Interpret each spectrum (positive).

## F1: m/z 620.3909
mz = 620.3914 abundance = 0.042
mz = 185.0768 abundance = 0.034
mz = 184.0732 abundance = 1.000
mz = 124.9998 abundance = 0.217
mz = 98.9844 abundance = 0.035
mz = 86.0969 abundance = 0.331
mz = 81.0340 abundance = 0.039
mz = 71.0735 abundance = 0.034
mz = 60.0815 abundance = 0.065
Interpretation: Composition C31H59NO9P+; not identified further. Estimated probability 0.99. Elutes at 176 s.
Peaks: 60.0815 C3H10N+ | 86.0969 C5H12N+ | 124.9998 C2H6O4P+ | 184.0732 C5H15NO4P+ | 620.3914 C31H59NO9P+ precursor

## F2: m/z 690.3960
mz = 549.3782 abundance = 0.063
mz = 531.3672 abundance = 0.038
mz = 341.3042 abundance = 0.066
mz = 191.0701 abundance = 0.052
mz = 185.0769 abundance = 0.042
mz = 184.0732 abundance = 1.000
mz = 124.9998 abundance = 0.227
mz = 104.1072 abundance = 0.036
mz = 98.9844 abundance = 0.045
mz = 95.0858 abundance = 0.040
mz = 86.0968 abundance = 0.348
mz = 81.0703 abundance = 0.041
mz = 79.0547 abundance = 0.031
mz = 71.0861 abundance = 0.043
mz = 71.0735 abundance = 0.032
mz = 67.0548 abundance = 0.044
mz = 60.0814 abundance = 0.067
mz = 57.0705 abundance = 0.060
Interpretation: Composition C34H61NO11P+; not identified further. Estimated probability 0.94. Elutes at 179 s.
Peaks: 57.0705 C4H9+ | 60.0814 C3H10N+ | 67.0548 C5H7+ | 71.0861 C5H11+ | 81.0703 C6H9+ | 86.0968 C5H12N+ | 98.9844 H4O4P+ | 124.9998 C2H6O4P+ | 184.0732 C5H15NO4P+ | 191.0701 C11H11O3+ | 549.3782 C32H53O7+

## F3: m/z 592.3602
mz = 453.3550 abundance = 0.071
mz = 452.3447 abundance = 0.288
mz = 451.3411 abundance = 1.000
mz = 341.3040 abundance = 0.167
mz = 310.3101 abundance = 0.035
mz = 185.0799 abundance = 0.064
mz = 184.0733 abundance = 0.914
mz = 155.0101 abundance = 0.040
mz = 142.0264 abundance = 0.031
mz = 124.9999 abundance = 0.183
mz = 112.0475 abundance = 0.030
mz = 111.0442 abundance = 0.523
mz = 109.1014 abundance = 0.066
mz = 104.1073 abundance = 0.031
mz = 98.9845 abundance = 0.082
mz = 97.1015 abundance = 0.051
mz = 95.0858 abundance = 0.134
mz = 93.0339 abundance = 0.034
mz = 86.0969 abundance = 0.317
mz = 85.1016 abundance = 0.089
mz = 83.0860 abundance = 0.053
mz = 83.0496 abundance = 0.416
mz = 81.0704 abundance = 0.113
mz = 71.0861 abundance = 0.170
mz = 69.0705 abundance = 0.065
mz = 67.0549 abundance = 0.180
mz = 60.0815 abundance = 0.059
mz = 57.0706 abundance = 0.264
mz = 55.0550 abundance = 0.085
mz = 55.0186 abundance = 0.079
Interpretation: Composition C29H55NO9P+; not identified further. Likely class: Glycerophospholipids. Estimated probability 0.94. Elutes at 182 s.
Peaks: 55.0186 C3H3O+ | 55.0550 C4H7+ | 57.0706 C4H9+ | 60.0815 C3H10N+ | 67.0549 C5H7+ | 69.0705 C5H9+ | 71.0861 C5H11+ | 81.0704 C6H9+ | 83.0496 C5H7O+ | 83.0860 C6H11+ | 85.1016 C6H13+ | 86.0969 C5H12N+ | 95.0858 C7H11+ | 97.1015 C7H13+ | 98.9845 H4O4P+ | 109.1014 C8H13+ | 111.0442 C6H7O2+ | 124.9999 C2H6O4P+ | 155.0101 C3H8O5P+ | 184.0733 C5H15NO4P+ | 451.3411 C27H47O5+

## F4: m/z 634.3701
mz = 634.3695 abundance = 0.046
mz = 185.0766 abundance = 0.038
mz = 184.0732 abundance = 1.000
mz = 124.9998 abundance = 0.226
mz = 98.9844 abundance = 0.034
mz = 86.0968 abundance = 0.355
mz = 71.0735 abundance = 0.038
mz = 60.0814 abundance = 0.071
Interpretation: Composition C31H57NO10P+; not identified further. Likely class: Glycerophospholipids. Estimated probability 0.98. Elutes at 175 s.
Peaks: 60.0814 C3H10N+ | 86.0968 C5H12N+ | 124.9998 C2H6O4P+ | 184.0732 C5H15NO4P+ | 634.3695 C31H57NO10P+ precursor

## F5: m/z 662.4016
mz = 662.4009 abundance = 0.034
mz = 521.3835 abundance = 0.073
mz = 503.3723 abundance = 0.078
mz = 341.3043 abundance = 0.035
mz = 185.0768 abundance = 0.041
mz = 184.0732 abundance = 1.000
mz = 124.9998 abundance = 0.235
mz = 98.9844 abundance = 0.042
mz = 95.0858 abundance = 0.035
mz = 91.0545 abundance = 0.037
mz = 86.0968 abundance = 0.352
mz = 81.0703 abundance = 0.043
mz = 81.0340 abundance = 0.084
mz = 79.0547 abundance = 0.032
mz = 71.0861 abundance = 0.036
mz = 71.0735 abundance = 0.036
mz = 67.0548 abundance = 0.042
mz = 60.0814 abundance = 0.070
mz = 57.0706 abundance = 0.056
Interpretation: Composition C33H61NO10P+; not identified further. Estimated probability 0.93. Elutes at 180 s.
Peaks: 57.0706 C4H9+ | 60.0814 C3H10N+ | 67.0548 C5H7+ | 81.0340 C5H5O+ | 81.0703 C6H9+ | 86.0968 C5H12N+ | 98.9844 H4O4P+ | 124.9998 C2H6O4P+ | 184.0732 C5H15NO4P+ | 503.3723 C31H51O5+ | 521.3835 C31H53O6+ | 662.4009 C33H61NO10P+ precursor

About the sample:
Source: Mus musculus
MS platform: Q Exactive
Preparation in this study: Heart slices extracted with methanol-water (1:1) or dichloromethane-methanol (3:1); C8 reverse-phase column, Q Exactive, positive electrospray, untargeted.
Material: heart slices
Method: C8 column, positive mode, Q Exactive
Extract: dichloromethane-methanol (3:1)
Project: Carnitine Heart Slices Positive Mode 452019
